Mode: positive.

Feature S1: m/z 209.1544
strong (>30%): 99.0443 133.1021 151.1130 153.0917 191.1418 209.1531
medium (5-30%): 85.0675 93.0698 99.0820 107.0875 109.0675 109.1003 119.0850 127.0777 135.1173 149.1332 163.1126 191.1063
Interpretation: Ion formula C13H21O2+; adduct and structure open. tR 227 s.
Fragment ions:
- 93.0698 C7H9+ (loss of C6H12O2)
- 99.0443 C5H7O2+ (loss of C8H14)
- 109.1003 C8H13+ (loss of C5H8O2)
- 119.0850 C9H11+ (loss of C4H10O2)
- 133.1021 C10H13+ (loss of C3H8O2)
- 135.1173 C10H15+ (loss of C3H6O2)
- 149.1332 C11H17+ (loss of C2H4O2)
- 153.0917 C9H13O2+ (loss of C4H8)
- 163.1126 C11H15O+ (loss of C2H6O)
- 191.1418 C13H19O+ (loss of H2O)
- 209.1531 C13H21O2+ precursor

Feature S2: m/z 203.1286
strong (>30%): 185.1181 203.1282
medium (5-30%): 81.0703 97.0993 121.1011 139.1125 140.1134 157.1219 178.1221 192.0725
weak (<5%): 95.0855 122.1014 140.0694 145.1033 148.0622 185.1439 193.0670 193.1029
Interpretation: Ion formula C10H19O4+; adduct and structure open. tR 227 s.
Fragment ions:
- 81.0703 C6H9+ (loss of C4H10O4)
- 95.0855 C7H11+ (loss of C3H8O4)
- 121.1011 C9H13+ (loss of CH6O4)
- 139.1125 C9H15O+ (loss of CH2O2 + H2O)
- 157.1219 C9H17O2+ (loss of CH2O2)
- 185.1181 C10H17O3+ (loss of H2O)
- 203.1282 C10H19O4+ precursor

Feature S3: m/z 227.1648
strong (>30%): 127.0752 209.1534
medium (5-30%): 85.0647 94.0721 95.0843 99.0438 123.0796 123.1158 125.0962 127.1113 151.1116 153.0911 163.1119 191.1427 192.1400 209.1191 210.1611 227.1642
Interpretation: Ion formula C13H23O3+; adduct and structure open. tR 227 s.
Fragment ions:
- 85.0647 C5H9O+ (loss of C8H14O2)
- 99.0438 C5H7O2+ (loss of C8H16O)
- 123.0796 C8H11O+ (loss of C5H12O2)
- 125.0962 C8H13O+ (loss of C5H10O2)
- 127.0752 C7H11O2+ (loss of C6H12O)
- 127.1113 C8H15O+ (loss of C5H8O2)
- 151.1116 C10H15O+ (loss of C3H8O2)
- 153.0911 C9H13O2+ (loss of C4H10O)
- 163.1119 C11H15O+ (loss of C2H8O2)
- 191.1427 C13H19O+ (loss of 2 H2O)
- 209.1534 C13H21O2+ (loss of H2O)
- 227.1642 C13H23O3+ precursor

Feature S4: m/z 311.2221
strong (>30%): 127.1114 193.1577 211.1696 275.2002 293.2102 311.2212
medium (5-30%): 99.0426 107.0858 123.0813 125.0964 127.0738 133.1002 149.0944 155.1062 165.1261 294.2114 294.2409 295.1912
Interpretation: Ion formula C18H31O4+; adduct and structure open. tR 241 s.
Fragment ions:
- 107.0858 C8H11+
- 123.0813 C8H11O+ (loss of C10H20O3)
- 125.0964 C8H13O+ (loss of C10H18O3)
- 127.1114 C8H15O+ (loss of C10H16O3)
- 133.1002 C10H13+ (loss of C8H18O4)
- 155.1062 C9H15O2+ (loss of C9H16O2)
- 193.1577 C13H21O+ (loss of C5H10O3)
- 211.1696 C13H23O2+ (loss of C5H8O2)
- 275.2002 C18H27O2+ (loss of 2 H2O)
- 293.2102 C18H29O3+ (loss of H2O)
- 295.1912 C17H27O4+ (loss of CH4)
- 311.2212 C18H31O4+ precursor

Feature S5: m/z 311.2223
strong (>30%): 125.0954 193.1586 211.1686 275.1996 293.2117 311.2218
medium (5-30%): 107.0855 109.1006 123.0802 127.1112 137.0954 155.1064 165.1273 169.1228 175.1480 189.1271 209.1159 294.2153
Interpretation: Ion formula C18H31O4+; adduct and structure open. tR 242 s.
Fragment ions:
- 107.0855 C8H11+
- 109.1006 C8H13+
- 123.0802 C8H11O+ (loss of C10H20O3)
- 125.0954 C8H13O+ (loss of C10H18O3)
- 127.1112 C8H15O+ (loss of C10H16O3)
- 137.0954 C9H13O+ (loss of C9H18O3)
- 155.1064 C9H15O2+ (loss of C9H16O2)
- 165.1273 C11H17O+ (loss of C7H14O3)
- 169.1228 C10H17O2+ (loss of C8H14O2)
- 175.1480 C13H19+ (loss of C5H12O4)
- 193.1586 C13H21O+ (loss of C5H10O3)
- 209.1159 C12H17O3+ (loss of C6H14O)
- 211.1686 C13H23O2+ (loss of C5H8O2)
- 275.1996 C18H27O2+ (loss of 2 H2O)
- 293.2117 C18H29O3+ (loss of H2O)
- 311.2218 C18H31O4+ precursor

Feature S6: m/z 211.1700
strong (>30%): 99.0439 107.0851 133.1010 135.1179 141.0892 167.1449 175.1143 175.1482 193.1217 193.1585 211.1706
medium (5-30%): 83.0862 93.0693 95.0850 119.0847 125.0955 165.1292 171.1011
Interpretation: Ion formula C13H23O2+; adduct and structure open. tR 251 s.
Fragment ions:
- 83.0862 C6H11+ (loss of C7H12O2)
- 93.0693 C7H9+ (loss of C6H14O2)
- 95.0850 C7H11+ (loss of C6H12O2)
- 99.0439 C5H7O2+ (loss of C8H16)
- 107.0851 C8H11+ (loss of C5H12O2)
- 125.0955 C8H13O+ (loss of C5H10O)
- 133.1010 C10H13+ (loss of C3H10O2)
- 135.1179 C10H15+ (loss of C3H8O2)
- 175.1482 C13H19+ (loss of 2 H2O)
- 193.1585 C13H21O+ (loss of H2O)
- 211.1706 C13H23O2+ precursor

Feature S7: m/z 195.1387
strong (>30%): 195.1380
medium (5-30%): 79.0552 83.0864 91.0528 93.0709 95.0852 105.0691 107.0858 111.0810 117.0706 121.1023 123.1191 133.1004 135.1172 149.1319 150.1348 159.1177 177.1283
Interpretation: Ion formula C12H19O2+; adduct and structure open. tR 265 s.
Fragment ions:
- 79.0552 C6H7+ (loss of C6H12O2)
- 83.0864 C6H11+ (loss of C6H8O2)
- 93.0709 C7H9+ (loss of C5H10O2)
- 95.0852 C7H11+ (loss of C5H8O2)
- 105.0691 C8H9+ (loss of C4H10O2)
- 107.0858 C8H11+ (loss of C4H8O2)
- 111.0810 C7H11O+ (loss of C5H8O)
- 117.0706 C9H9+ (loss of C3H10O2)
- 133.1004 C10H13+ (loss of C2H6O2)
- 135.1172 C10H15+ (loss of C2H4O2)
- 149.1319 C11H17+ (loss of CH2O2)
- 159.1177 C12H15+ (loss of 2 H2O)
- 177.1283 C12H17O+ (loss of H2O)
- 195.1380 C12H19O2+ precursor

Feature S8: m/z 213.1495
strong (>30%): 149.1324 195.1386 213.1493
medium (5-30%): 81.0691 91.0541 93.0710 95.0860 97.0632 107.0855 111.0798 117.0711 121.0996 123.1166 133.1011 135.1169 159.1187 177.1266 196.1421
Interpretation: Likely formula C12H20O3 ([M+H]+, ion C12H21O3+). tR 265 s.
Fragment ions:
- 81.0691 C6H9+ (loss of C6H12O3)
- 91.0541 C7H7+ (loss of C5H14O3)
- 93.0710 C7H9+ (loss of C5H12O3)
- 95.0860 C7H11+ (loss of C5H10O3)
- 107.0855 C8H11+ (loss of C4H10O3)
- 111.0798 C7H11O+ (loss of C5H10O2)
- 123.1166 C9H15+ (loss of C3H6O3)
- 133.1011 C10H13+ (loss of C2H8O3)
- 135.1169 C10H15+ (loss of C2H6O3)
- 149.1324 C11H17+ (loss of CH2O2 + H2O)
- 177.1266 C12H17O+ (loss of 2 H2O)
- 195.1386 C12H19O2+ (loss of H2O)
- 213.1493 C12H21O3+ precursor
Ranked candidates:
- Dodecanedioic acid, O=C(O)CCCCCCCCCCC(=O)O as [M+H-H2O]+ (0.17)
- oxacyclotridecane-2,9-dione, O=C1CCCCCCC(=O)OCCCC1 as [M+H]+ (0.05)
- something else (0.78)

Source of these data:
Listed for the study as a whole: Homo sapiens, environmental samples
MS platform: maXis
Preparation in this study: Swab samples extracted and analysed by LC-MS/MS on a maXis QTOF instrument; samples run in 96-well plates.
Run details: material: house wall surface
Data set: Amazon skin and environmental samples
